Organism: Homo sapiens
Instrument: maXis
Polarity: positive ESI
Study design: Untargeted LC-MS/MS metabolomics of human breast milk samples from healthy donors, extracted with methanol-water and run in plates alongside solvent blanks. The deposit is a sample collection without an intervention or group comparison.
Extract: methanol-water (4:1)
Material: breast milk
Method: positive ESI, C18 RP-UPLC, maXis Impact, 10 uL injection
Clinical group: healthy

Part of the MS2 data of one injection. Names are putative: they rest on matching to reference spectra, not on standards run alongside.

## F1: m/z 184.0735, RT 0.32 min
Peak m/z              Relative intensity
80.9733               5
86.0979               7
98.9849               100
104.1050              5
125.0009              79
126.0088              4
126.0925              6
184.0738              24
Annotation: Formula C5H14NO4P, ion [M+H]+. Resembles Phosphocholine (C[N+](C)(C)CCOP(=O)([O-])O) but not peak for peak; possibly an isomer.
Peaks:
- 80.9733 = H2O3P+ (loss of C5H13NO)
- 98.9849 = H4O4P+ (loss of C5H11N)
- 125.0009 = C2H6O4P+ (loss of C3H9N)
- 184.0738 = C5H15NO4P+ (precursor)

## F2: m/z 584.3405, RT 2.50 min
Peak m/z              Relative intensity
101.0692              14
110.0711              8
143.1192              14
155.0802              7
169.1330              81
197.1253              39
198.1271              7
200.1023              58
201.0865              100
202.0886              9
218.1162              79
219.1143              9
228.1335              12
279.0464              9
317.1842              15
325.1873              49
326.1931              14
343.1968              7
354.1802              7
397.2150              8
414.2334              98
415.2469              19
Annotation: C26H46N7O8+; most likely C26H45N7O8 as [M+H]+. No structure assigned.
Peaks:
- 110.0711 = C5H8N3+
- 143.1192 = C7H15N2O+
- 197.1253 = C5H17N4O4+
- 200.1023 = C6H12N6O2+•
- 218.1162 = C9H12N7+
- 219.1143 = C12H15N2O2+
- 228.1335 = C8H16N6O2+•
- 397.2150 = C23H29N2O4+ (loss of C3H17N5O4)
- 414.2334 = C13H32N7O8+ (loss of C13H14)
- 415.2469 = C20H35N2O7+ (loss of C6H11N5O)

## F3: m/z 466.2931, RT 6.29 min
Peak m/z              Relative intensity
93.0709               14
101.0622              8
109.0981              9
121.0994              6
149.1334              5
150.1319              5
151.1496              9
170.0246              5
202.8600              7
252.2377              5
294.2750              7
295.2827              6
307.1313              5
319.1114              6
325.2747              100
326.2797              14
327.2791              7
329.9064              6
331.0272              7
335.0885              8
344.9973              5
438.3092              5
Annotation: lysophosphatidylethanolamine; LPE 17:1; C22H44NO7P; [M+H]+. The chain is known only by its carbons and double bonds.
Peaks:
- 93.0709 = C7H9+
- 149.1334 = C11H17+
- 151.1496 = C11H19+
- 307.1313 = C13H24O6P+ (loss of C9H21NO)
- 325.2747 = C20H37O3+ (loss of C2H8NO4P)

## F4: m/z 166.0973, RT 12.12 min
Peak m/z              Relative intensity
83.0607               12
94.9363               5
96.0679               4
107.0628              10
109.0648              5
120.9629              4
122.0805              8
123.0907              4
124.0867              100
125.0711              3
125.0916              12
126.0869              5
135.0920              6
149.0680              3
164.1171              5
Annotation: C8H12N3O+; most likely C8H11N3O as [M+H]+. No structure assigned.
Peaks:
- 83.0607 = C4H7N2+ (loss of C4H5NO)
- 109.0648 = C7H9O+ (loss of CH3N3)
- 124.0867 = C6H10N3+ (loss of C2H2O)
